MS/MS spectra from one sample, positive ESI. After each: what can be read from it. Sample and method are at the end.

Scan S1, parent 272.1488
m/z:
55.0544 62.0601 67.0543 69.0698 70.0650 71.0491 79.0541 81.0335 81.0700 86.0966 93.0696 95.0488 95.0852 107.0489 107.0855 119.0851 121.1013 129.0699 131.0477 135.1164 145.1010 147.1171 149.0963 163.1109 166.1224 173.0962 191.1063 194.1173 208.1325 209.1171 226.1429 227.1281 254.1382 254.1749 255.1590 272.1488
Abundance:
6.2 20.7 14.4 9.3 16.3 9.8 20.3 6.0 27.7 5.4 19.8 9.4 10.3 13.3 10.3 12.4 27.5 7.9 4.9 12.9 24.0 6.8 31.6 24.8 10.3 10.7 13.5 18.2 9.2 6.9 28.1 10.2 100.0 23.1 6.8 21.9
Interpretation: Ion formula C13H22NO5+; adduct and structure open. (p = 0.97). RT 243 s.
Peak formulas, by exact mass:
m/z 272.1488 C13H22NO5+ precursor
m/z 254.1382 C13H20NO4+ (H2O lost)
m/z 227.1281 C12H19O4+ (CH3NO lost)
m/z 226.1429 C12H20NO3+ (CH2O2 lost)
m/z 209.1171 C12H17O3+ (CH5NO2 lost)
m/z 208.1325 C12H18NO2+ (CH2O2 + H2O lost)
m/z 194.1173 C11H16NO2+ (C2H6O3 lost)
m/z 191.1063 C12H15O2+ (CH7NO3 lost)
m/z 173.0962 C12H13O+ (CH9NO4 lost)
m/z 166.1224 C10H16NO+
m/z 163.1109 C11H15O+
m/z 149.0963 C10H13O+
m/z 147.1171 C11H15+
m/z 145.1010 C11H13+
m/z 135.1164 C10H15+
m/z 129.0699 C10H9+
m/z 121.1013 C9H13+
m/z 119.0851 C9H11+
m/z 107.0855 C8H11+
m/z 107.0489 C7H7O+
m/z 95.0852 C7H11+
m/z 95.0488 C6H7O+
m/z 93.0696 C7H9+
m/z 86.0966 C5H12N+
m/z 81.0700 C6H9+
m/z 81.0335 C5H5O+
m/z 79.0541 C6H7+
m/z 71.0491 C4H7O+
m/z 70.0650 C4H8N+
m/z 69.0698 C5H9+
m/z 67.0543 C5H7+
m/z 62.0601 C2H8NO+
m/z 55.0544 C4H7+

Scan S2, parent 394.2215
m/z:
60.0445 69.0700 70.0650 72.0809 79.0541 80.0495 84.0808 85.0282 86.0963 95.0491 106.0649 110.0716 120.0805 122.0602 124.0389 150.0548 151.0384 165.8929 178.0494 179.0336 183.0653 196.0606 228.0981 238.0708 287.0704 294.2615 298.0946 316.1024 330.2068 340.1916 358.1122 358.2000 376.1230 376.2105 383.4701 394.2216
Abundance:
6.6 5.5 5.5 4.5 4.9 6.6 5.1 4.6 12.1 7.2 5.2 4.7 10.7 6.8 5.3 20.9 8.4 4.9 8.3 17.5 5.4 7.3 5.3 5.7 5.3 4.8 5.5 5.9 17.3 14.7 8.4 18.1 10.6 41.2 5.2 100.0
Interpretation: Tentative composition C21H32NO6+. (p = 0.83). RT 254 s.
Peak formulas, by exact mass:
m/z 394.2216 C21H32NO6+ precursor
m/z 376.2105 C21H30NO5+ (H2O lost)
m/z 358.2000 C21H28NO4+ (2 H2O lost)
m/z 340.1916 C21H26NO3+ (3 H2O lost)
m/z 330.2068 C20H28NO3+ (CH2O2 + H2O lost)
m/z 238.0708 C11H12NO5+
m/z 228.0981 C11H16O5+•
m/z 196.0606 C9H10NO4+
m/z 183.0653 C9H11O4+
m/z 179.0336 C9H7O4+
m/z 178.0494 C9H8NO3+
m/z 151.0384 C8H7O3+
m/z 150.0548 C8H8NO2+
m/z 124.0389 C6H6NO2+
m/z 122.0602 C7H8NO+
m/z 120.0805 C8H10N+
m/z 106.0649 C7H8N+
m/z 95.0491 C6H7O+
m/z 86.0963 C5H12N+
m/z 85.0282 C4H5O2+
m/z 84.0808 C5H10N+
m/z 80.0495 C5H6N+
m/z 79.0541 C6H7+
m/z 72.0809 C4H10N+
m/z 70.0650 C4H8N+
m/z 69.0700 C5H9+
m/z 60.0445 C2H6NO+

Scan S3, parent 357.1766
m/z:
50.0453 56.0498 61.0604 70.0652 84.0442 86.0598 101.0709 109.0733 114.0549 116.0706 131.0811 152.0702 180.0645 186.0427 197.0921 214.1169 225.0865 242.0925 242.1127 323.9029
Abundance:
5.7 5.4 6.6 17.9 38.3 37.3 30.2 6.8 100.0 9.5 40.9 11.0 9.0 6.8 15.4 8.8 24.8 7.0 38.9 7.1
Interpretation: Ion C15H25N4O6+, likely [M+H]+ of C15H24N4O6; structure open. Likely class: Carboxylic acids and derivatives. (p = 0.98). RT 104 s.
Peak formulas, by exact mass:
m/z 242.1127 C10H16N3O4+
m/z 242.0925 C13H12N3O2+
m/z 225.0865 C10H13N2O4+
m/z 197.0921 C9H13N2O3+
m/z 180.0645 C9H10NO3+
m/z 152.0702 C8H10NO2+
m/z 131.0811 C5H11N2O2+
m/z 116.0706 C5H10NO2+
m/z 114.0549 C5H8NO2+
m/z 101.0709 C4H9N2O+
m/z 86.0598 C4H8NO+
m/z 84.0442 C4H6NO+
m/z 70.0652 C4H8N+
m/z 56.0498 C3H6N+

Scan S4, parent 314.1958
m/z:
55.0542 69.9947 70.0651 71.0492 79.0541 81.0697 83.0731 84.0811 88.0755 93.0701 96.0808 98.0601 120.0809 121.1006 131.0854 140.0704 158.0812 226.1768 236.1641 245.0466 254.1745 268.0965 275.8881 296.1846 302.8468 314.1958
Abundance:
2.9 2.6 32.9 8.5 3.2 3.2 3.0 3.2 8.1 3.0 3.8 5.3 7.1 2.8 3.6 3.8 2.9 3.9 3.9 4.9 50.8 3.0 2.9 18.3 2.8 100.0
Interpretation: Ion formula C16H28NO5+; adduct and structure open. (p = 0.95). RT 253 s.
Peak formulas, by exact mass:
m/z 314.1958 C16H28NO5+ precursor
m/z 296.1846 C16H26NO4+ (H2O lost)
m/z 254.1745 C14H24NO3+ (C2H4O2 lost)
m/z 236.1641 C14H22NO2+ (C2H6O3 lost)
m/z 158.0812 C7H12NO3+
m/z 140.0704 C7H10NO2+
m/z 131.0854 C10H11+
m/z 121.1006 C9H13+
m/z 120.0809 C8H10N+
m/z 98.0601 C5H8NO+
m/z 96.0808 C6H10N+
m/z 93.0701 C7H9+
m/z 88.0755 C4H10NO+
m/z 84.0811 C5H10N+
m/z 81.0697 C6H9+
m/z 79.0541 C6H7+
m/z 71.0492 C4H7O+
m/z 70.0651 C4H8N+
m/z 55.0542 C4H7+

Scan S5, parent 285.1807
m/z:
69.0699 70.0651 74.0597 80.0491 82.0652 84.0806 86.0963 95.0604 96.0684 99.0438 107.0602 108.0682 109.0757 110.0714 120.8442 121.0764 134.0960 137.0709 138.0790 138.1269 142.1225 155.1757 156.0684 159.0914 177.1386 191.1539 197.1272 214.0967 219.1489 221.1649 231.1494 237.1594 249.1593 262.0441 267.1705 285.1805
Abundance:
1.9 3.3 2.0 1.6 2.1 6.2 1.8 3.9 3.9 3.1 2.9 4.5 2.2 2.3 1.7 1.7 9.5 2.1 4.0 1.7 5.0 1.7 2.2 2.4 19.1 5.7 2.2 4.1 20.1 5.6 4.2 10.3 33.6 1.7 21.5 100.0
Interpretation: Tentative composition C14H25N2O4+. (p = 0.70). RT 203 s.
Peak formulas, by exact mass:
m/z 285.1805 C14H25N2O4+ precursor
m/z 267.1705 C14H23N2O3+ (H2O lost)
m/z 249.1593 C14H21N2O2+ (2 H2O lost)
m/z 237.1594 C13H21N2O2+ (CH4O2 lost)
m/z 231.1494 C14H19N2O+ (3 H2O lost)
m/z 221.1649 C13H21N2O+ (CH2O2 + H2O lost)
m/z 219.1489 C13H19N2O+ (CH6O3 lost)
m/z 191.1539 C12H19N2+ (C2H6O4 lost)
m/z 177.1386 C11H17N2+
m/z 142.1225 C8H16NO+
m/z 138.1269 C9H16N+
m/z 138.0790 C7H10N2O+•
m/z 137.0709 C7H9N2O+
m/z 134.0960 C9H12N+
m/z 121.0764 C7H9N2+
m/z 109.0757 C6H9N2+
m/z 108.0682 C6H8N2+•
m/z 107.0602 C6H7N2+
m/z 99.0438 C5H7O2+
m/z 95.0604 C5H7N2+
m/z 86.0963 C5H12N+
m/z 84.0806 C5H10N+
m/z 82.0652 C5H8N+
m/z 80.0491 C5H6N+
m/z 74.0597 C3H8NO+
m/z 70.0651 C4H8N+
m/z 69.0699 C5H9+

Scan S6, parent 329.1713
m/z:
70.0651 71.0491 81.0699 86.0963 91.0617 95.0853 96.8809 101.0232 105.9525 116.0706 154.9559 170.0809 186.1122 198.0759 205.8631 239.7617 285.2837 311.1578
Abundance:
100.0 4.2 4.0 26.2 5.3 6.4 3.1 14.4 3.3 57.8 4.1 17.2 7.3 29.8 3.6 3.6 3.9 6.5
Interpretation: Ion C15H25N2O6+, likely [M+H]+ of C15H24N2O6; structure open. Likely class: Carboxylic acids and derivatives. (p = 0.95). RT 255 s.
Peak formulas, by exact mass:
m/z 198.0759 C9H12NO4+
m/z 186.1122 C9H16NO3+
m/z 170.0809 C8H12NO3+
m/z 116.0706 C5H10NO2+
m/z 101.0232 C4H5O3+
m/z 95.0853 C7H11+
m/z 86.0963 C5H12N+
m/z 81.0699 C6H9+
m/z 71.0491 C4H7O+
m/z 70.0651 C4H8N+

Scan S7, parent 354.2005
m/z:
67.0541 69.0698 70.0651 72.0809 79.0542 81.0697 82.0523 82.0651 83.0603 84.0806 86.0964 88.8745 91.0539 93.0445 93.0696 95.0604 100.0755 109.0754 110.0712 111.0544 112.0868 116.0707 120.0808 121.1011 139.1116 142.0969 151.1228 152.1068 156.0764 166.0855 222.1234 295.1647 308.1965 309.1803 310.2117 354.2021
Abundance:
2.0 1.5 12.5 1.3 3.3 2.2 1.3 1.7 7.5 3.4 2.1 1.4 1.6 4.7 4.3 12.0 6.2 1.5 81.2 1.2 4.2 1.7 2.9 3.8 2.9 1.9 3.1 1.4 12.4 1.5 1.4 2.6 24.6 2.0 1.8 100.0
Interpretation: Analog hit: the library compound | CCCCCCCCC(=O)NC(Cc1c[nH]cn1)C(=O)O | [M+H]+ | delta +58.0055 | +C2H2O2. 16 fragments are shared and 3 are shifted. Ion C17H28N3O5+, neutral C17H27N3O5. Treat the relationship as a lead only. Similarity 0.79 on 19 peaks. RT 192 s.
Peak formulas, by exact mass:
m/z 354.2021 C17H28N3O5+ precursor
m/z 310.2117 C16H28N3O3+ (CO2 lost)
m/z 309.1803 C16H25N2O4+ (CH3NO lost)
m/z 308.1965 C16H26N3O3+ (CH2O2 lost)
m/z 156.0764 C6H10N3O2+
m/z 120.0808 C8H10N+
m/z 116.0707 C5H10NO2+
m/z 112.0868 C5H10N3+
m/z 111.0544 C5H7N2O+
m/z 110.0712 C5H8N3+
m/z 95.0604 C5H7N2+
m/z 93.0445 C5H5N2+
m/z 86.0964 C5H12N+
m/z 84.0806 C5H10N+
m/z 83.0603 C4H7N2+
m/z 81.0697 C6H9+
m/z 72.0809 C4H10N+
m/z 70.0651 C4H8N+

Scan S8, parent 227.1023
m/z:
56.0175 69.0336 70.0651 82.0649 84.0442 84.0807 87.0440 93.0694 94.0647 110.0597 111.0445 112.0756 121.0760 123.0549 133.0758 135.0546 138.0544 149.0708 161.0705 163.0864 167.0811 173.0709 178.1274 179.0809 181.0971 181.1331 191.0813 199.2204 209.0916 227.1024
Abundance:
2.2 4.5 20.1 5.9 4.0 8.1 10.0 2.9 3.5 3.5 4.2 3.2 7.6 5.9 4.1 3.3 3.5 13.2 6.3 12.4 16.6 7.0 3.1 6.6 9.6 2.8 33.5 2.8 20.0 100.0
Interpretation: Ion C10H15N2O4+, likely [M+H]+ of C10H14N2O4; structure open. (p = 0.70). RT 69 s.
Peak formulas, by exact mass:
m/z 227.1024 C10H15N2O4+ precursor
m/z 209.0916 C10H13N2O3+ (H2O lost)
m/z 191.0813 C10H11N2O2+ (2 H2O lost)
m/z 181.0971 C9H13N2O2+ (CH2O2 lost)
m/z 179.0809 C9H11N2O2+ (CH4O2 lost)
m/z 173.0709 C10H9N2O+ (3 H2O lost)
m/z 167.0811 C8H11N2O2+ (C2H4O2 lost)
m/z 163.0864 C9H11N2O+ (CH2O2 + H2O lost)
m/z 161.0705 C9H9N2O+ (CH6O3 lost)
m/z 149.0708 C8H9N2O+ (C2H6O3 lost)
m/z 138.0544 C7H8NO2+ (C3H7NO2 lost)
m/z 135.0546 C7H7N2O+ (C3H8O3 lost)
m/z 133.0758 C8H9N2+ (C2H6O4 lost)
m/z 123.0549 C6H7N2O+
m/z 121.0760 C7H9N2+
m/z 112.0756 C6H10NO+
m/z 111.0445 C6H7O2+
m/z 110.0597 C6H8NO+
m/z 94.0647 C6H8N+
m/z 93.0694 C7H9+
m/z 87.0440 C4H7O2+
m/z 84.0807 C5H10N+
m/z 84.0442 C4H6NO+
m/z 82.0649 C5H8N+
m/z 70.0651 C4H8N+
m/z 69.0336 C4H5O+
Ranked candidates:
2-(hydroxymethyl)-5-pyrimidin-5-yloxane-3,4-diol, OCC1OCC(c2cncnc2)C(O)C1O as [M+H]+ (0.11)
OCC(O)c1cnc(CC(O)C(O)CO)cn1 as [M+H-H2O]+ (in silico) (0.03)
none of these (0.86)

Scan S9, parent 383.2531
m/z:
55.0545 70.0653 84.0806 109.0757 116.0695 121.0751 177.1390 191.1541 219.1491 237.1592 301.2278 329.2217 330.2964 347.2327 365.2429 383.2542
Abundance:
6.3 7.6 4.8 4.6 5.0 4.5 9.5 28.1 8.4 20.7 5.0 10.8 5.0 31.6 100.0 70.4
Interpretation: Ion C20H35N2O5+, likely [M+H]+ of C20H34N2O5; structure open. (p = 0.87). RT 261 s.
Peak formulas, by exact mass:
m/z 383.2542 C20H35N2O5+ precursor
m/z 365.2429 C20H33N2O4+ (H2O lost)
m/z 347.2327 C20H31N2O3+ (2 H2O lost)
m/z 329.2217 C20H29N2O2+ (3 H2O lost)
m/z 301.2278 C19H29N2O+ (CH6O4 lost)
m/z 237.1592 C13H21N2O2+
m/z 219.1491 C13H19N2O+
m/z 191.1541 C12H19N2+
m/z 177.1390 C11H17N2+
m/z 121.0751 C7H9N2+
m/z 116.0695 C5H10NO2+
m/z 109.0757 C6H9N2+
m/z 84.0806 C5H10N+
m/z 70.0653 C4H8N+
m/z 55.0545 C4H7+
Ranked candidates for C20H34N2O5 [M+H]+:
CCCCCC(O)c1c(C=CC(O)C(O)CCCC(=O)OC)nc(C)n1C (0.18)
CC1(C(O)CCN2C(=O)NC(=O)C2CCCCCCC(=O)O)CCCCC1 (0.06)
CC1(CCCCCCC(=O)O)C(=O)NC(=O)N1CCC(O)C1CCCCC1 (0.06)
CC1CCC(C(O)CCn2c(CCCCCCC(=O)O)c(O)[nH]c2=O)CC1 (0.04)
none of these (0.66)

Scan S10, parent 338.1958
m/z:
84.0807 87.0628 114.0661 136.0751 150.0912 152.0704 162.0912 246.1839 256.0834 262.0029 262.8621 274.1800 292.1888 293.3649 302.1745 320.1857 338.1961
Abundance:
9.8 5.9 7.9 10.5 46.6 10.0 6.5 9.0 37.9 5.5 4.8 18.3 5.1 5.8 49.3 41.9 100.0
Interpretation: Ion C18H28NO5+, likely [M+H]+ of C18H27NO5; structure open. (p = 0.71). RT 245 s.
Peak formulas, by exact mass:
m/z 338.1961 C18H28NO5+ precursor
m/z 320.1857 C18H26NO4+ (H2O lost)
m/z 302.1745 C18H24NO3+ (2 H2O lost)
m/z 274.1800 C17H24NO2+ (CH2O2 + H2O lost)
m/z 162.0912 C10H12NO+
m/z 152.0704 C8H10NO2+
m/z 150.0912 C9H12NO+
m/z 136.0751 C8H10NO+
m/z 84.0807 C5H10N+

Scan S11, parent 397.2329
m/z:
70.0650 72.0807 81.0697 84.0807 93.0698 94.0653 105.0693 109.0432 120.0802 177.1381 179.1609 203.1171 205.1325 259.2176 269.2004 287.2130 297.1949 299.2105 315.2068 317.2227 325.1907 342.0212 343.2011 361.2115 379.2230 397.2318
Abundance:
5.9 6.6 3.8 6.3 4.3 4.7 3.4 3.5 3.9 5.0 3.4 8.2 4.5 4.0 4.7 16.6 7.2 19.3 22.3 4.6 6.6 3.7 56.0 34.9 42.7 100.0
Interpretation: Ion C20H33N2O6+, likely [M+H]+ of C20H32N2O6; structure open. (p = 0.75). RT 260 s.
Peak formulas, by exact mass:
m/z 397.2318 C20H33N2O6+ precursor
m/z 379.2230 C20H31N2O5+ (H2O lost)
m/z 361.2115 C20H29N2O4+ (2 H2O lost)
m/z 343.2011 C20H27N2O3+ (3 H2O lost)
m/z 325.1907 C20H25N2O2+ (H8O4 lost)
m/z 317.2227 C19H29N2O2+ (CH4O4 lost)
m/z 315.2068 C19H27N2O2+ (CH6O4 lost)
m/z 299.2105 C19H27N2O+ (CH6O5 lost)
m/z 297.1949 C19H25N2O+
m/z 269.2004 C18H25N2+
m/z 259.2176 C17H27N2+
m/z 205.1325 C12H17N2O+
m/z 203.1171 C12H15N2O+
m/z 177.1381 C11H17N2+
m/z 120.0802 C8H10N+
m/z 105.0693 C8H9+
m/z 94.0653 C6H8N+
m/z 93.0698 C7H9+
m/z 84.0807 C5H10N+
m/z 81.0697 C6H9+
m/z 72.0807 C4H10N+
m/z 70.0650 C4H8N+

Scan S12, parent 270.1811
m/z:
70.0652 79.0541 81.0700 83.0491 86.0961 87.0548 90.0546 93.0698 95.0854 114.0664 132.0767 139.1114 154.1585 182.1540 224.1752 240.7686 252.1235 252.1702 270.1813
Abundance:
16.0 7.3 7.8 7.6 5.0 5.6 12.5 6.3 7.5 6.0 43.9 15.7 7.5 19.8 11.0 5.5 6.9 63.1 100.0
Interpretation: Tentative composition C13H24N3O3+. Likely class: Carboxylic acids and derivatives. (p = 0.68). RT 248 s.
Peak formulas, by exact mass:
m/z 270.1813 C13H24N3O3+ precursor
m/z 252.1702 C13H22N3O2+ (H2O lost)
m/z 224.1752 C12H22N3O+ (CH2O2 lost)
m/z 182.1540 C11H20NO+ (C2H4N2O2 lost)
m/z 154.1585 C10H20N+
m/z 139.1114 C9H15O+
m/z 132.0767 C4H10N3O2+
m/z 114.0664 C4H8N3O+
m/z 95.0854 C7H11+
m/z 93.0698 C7H9+
m/z 90.0546 C3H8NO2+
m/z 87.0548 C3H7N2O+
m/z 86.0961 C5H12N+
m/z 83.0491 C5H7O+
m/z 81.0700 C6H9+
m/z 79.0541 C6H7+
m/z 70.0652 C4H8N+

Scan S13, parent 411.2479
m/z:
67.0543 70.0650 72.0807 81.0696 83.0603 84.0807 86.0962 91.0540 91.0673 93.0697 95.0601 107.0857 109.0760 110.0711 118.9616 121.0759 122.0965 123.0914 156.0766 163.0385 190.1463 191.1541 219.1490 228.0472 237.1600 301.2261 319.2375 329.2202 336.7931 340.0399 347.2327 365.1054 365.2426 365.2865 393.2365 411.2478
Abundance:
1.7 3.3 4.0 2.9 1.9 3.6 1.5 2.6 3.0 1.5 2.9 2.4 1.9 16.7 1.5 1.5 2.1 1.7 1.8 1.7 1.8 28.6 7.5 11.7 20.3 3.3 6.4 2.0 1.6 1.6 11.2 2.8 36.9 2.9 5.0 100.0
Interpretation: Tentative composition C21H35N2O6+. (p = 0.67). RT 262 s.
Peak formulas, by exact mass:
m/z 411.2478 C21H35N2O6+ precursor
m/z 393.2365 C21H33N2O5+ (H2O lost)
m/z 365.2426 C20H33N2O4+ (CH2O2 lost)
m/z 347.2327 C20H31N2O3+ (CH2O2 + H2O lost)
m/z 319.2375 C19H31N2O2+ (C2H4O4 lost)
m/z 301.2261 C19H29N2O+
m/z 237.1600 C13H21N2O2+
m/z 219.1490 C13H19N2O+
m/z 191.1541 C12H19N2+
m/z 163.0385 C9H7O3+
m/z 123.0914 C7H11N2+
m/z 122.0965 C8H12N+
m/z 121.0759 C7H9N2+
m/z 109.0760 C6H9N2+
m/z 107.0857 C8H11+
m/z 95.0601 C5H7N2+
m/z 93.0697 C7H9+
m/z 91.0540 C7H7+
m/z 86.0962 C5H12N+
m/z 84.0807 C5H10N+
m/z 83.0603 C4H7N2+
m/z 81.0696 C6H9+
m/z 72.0807 C4H10N+
m/z 70.0650 C4H8N+
m/z 67.0543 C5H7+

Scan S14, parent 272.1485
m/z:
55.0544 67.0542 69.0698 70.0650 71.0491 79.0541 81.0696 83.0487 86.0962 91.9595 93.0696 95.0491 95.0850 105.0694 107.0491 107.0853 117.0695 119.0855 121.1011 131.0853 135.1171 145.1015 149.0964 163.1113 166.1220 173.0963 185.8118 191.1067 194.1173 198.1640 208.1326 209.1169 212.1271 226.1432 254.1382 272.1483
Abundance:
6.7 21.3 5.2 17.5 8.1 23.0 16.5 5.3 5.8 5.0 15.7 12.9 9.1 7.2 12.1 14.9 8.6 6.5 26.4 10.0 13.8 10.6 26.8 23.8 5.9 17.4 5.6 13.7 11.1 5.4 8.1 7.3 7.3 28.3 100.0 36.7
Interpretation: Ion formula C13H22NO5+; adduct and structure open. (p = 0.97). RT 263 s.
Peak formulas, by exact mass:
m/z 272.1483 C13H22NO5+ precursor
m/z 254.1382 C13H20NO4+ (H2O lost)
m/z 226.1432 C12H20NO3+ (CH2O2 lost)
m/z 212.1271 C11H18NO3+ (C2H4O2 lost)
m/z 209.1169 C12H17O3+ (CH5NO2 lost)
m/z 208.1326 C12H18NO2+ (CH2O2 + H2O lost)
m/z 194.1173 C11H16NO2+ (C2H6O3 lost)
m/z 191.1067 C12H15O2+ (CH7NO3 lost)
m/z 173.0963 C12H13O+ (CH9NO4 lost)
m/z 166.1220 C10H16NO+
m/z 163.1113 C11H15O+
m/z 149.0964 C10H13O+
m/z 145.1015 C11H13+
m/z 135.1171 C10H15+
m/z 131.0853 C10H11+
m/z 121.1011 C9H13+
m/z 119.0855 C9H11+
m/z 117.0695 C9H9+
m/z 107.0853 C8H11+
m/z 107.0491 C7H7O+
m/z 105.0694 C8H9+
m/z 95.0850 C7H11+
m/z 95.0491 C6H7O+
m/z 93.0696 C7H9+
m/z 86.0962 C5H12N+
m/z 83.0487 C5H7O+
m/z 81.0696 C6H9+
m/z 79.0541 C6H7+
m/z 71.0491 C4H7O+
m/z 70.0650 C4H8N+
m/z 69.0698 C5H9+
m/z 67.0542 C5H7+
m/z 55.0544 C4H7+

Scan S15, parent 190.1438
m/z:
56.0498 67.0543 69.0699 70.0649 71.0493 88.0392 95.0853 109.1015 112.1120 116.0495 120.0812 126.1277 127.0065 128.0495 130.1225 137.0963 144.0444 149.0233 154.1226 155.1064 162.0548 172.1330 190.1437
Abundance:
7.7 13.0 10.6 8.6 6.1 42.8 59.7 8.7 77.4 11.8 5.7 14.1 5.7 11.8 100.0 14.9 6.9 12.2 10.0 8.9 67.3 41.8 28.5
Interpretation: Ion C9H20NO3+, likely [M+H]+ of C9H19NO3; structure open. Likely class: Carboxylic acids and derivatives. (p = 0.95). RT 216 s.
Peak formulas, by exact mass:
m/z 190.1437 C9H20NO3+ precursor
m/z 172.1330 C9H18NO2+ (H2O lost)
m/z 155.1064 C9H15O2+ (H2O + NH3 lost)
m/z 154.1226 C9H16NO+ (2 H2O lost)
m/z 137.0963 C9H13O+ (2 H2O + NH3 lost)
m/z 130.1225 C7H16NO+ (C2H4O2 lost)
m/z 126.1277 C8H16N+ (CH2O2 + H2O lost)
m/z 120.0812 C8H10N+ (CH10O3 lost)
m/z 112.1120 C7H14N+ (C2H6O3 lost)
m/z 109.1015 C8H13+ (CH7NO3 lost)
m/z 95.0853 C7H11+ (C2H9NO3 lost)
m/z 88.0392 C3H6NO2+
m/z 71.0493 C4H7O+
m/z 70.0649 C4H8N+
m/z 69.0699 C5H9+
m/z 67.0543 C5H7+
m/z 56.0498 C3H6N+
Ranked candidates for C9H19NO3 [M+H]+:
CCCCCC(O)C(N)CC(=O)O (in silico) (0.19)
CCCCC(O)CC(N)CC(=O)O (in silico) (0.03)
none of these (0.78)

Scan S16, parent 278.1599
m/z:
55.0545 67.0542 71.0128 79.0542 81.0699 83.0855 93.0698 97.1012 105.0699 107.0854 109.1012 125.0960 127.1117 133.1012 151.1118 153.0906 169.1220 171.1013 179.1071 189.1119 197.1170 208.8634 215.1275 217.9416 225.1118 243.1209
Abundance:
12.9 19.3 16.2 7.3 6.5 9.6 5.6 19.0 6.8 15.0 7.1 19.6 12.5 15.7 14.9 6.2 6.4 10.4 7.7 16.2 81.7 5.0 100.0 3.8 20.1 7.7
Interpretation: Ion C12H24NO6+, likely [M+NH4]+ of C12H20O6; structure open. (p = 0.93). RT 258 s.
Peak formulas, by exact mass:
m/z 225.1118 C12H17O4+ (2 H2O + NH3 lost)
m/z 215.1275 C11H19O4+ (CH5NO2 lost)
m/z 197.1170 C11H17O3+ (CH7NO3 lost)
m/z 189.1119 C9H17O4+ (C3H7NO2 lost)
m/z 179.1071 C11H15O2+ (CH9NO4 lost)
m/z 171.1013 C9H15O3+
m/z 169.1220 C10H17O2+
m/z 153.0906 C9H13O2+
m/z 151.1118 C10H15O+
m/z 133.1012 C10H13+
m/z 127.1117 C8H15O+
m/z 125.0960 C8H13O+
m/z 109.1012 C8H13+
m/z 107.0854 C8H11+
m/z 105.0699 C8H9+
m/z 97.1012 C7H13+
m/z 93.0698 C7H9+
m/z 83.0855 C6H11+
m/z 81.0699 C6H9+
m/z 79.0542 C6H7+
m/z 71.0128 C3H3O2+
m/z 67.0542 C5H7+
m/z 55.0545 C4H7+
Ranked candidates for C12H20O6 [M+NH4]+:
O=C(O)CCCCCCCC(=O)CC(O)C(=O)O (in silico) (0.14)
8-[(2S,4S)-2,4-dihydroxy-3-oxooxolan-2-yl]octanoic acid, O=C(O)CCCCCCCC1(O)OCC(O)C1=O (0.09)
none of these (0.77)

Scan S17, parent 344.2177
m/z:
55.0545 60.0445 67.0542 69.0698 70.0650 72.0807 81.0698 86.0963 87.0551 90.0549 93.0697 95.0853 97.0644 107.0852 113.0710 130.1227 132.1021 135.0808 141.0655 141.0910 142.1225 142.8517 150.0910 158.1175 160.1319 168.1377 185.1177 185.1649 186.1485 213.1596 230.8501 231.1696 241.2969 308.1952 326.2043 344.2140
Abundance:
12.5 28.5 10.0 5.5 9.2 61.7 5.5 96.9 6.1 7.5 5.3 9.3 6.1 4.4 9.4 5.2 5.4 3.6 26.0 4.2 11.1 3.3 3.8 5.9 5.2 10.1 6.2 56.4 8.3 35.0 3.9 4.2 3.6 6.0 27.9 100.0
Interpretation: Not annotated. RT 256 s.

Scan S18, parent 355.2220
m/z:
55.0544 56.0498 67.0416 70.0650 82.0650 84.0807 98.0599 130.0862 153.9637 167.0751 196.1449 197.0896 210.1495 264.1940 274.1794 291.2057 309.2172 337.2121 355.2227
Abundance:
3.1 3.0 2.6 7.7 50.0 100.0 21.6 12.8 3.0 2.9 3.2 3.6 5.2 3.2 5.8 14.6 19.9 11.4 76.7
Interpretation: Ion C18H31N2O5+; neutral C18H30N2O5, RDBE 5; structure open. RT 241 s.
Peak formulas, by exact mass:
m/z 355.2227 C18H31N2O5+ precursor
m/z 337.2121 C18H29N2O4+ (H2O lost)
m/z 309.2172 C17H29N2O3+ (CH2O2 lost)
m/z 291.2057 C17H27N2O2+ (CH2O2 + H2O lost)
m/z 274.1794 C17H24NO2+ (CH7NO3 lost)
m/z 210.1495 C12H20NO2+
m/z 130.0862 C6H12NO2+
m/z 98.0599 C5H8NO+
m/z 84.0807 C5H10N+
m/z 82.0650 C5H8N+
m/z 70.0650 C4H8N+

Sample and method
Source: Mus musculus
Mass spectrometer: Q Exactive
Material: feces
Genotype: Baat knockout
Extract: 70% methanol
Study: BAAT knockout mouse metabolome
Keywords: Mouse, bile acid, BAAT
Accession: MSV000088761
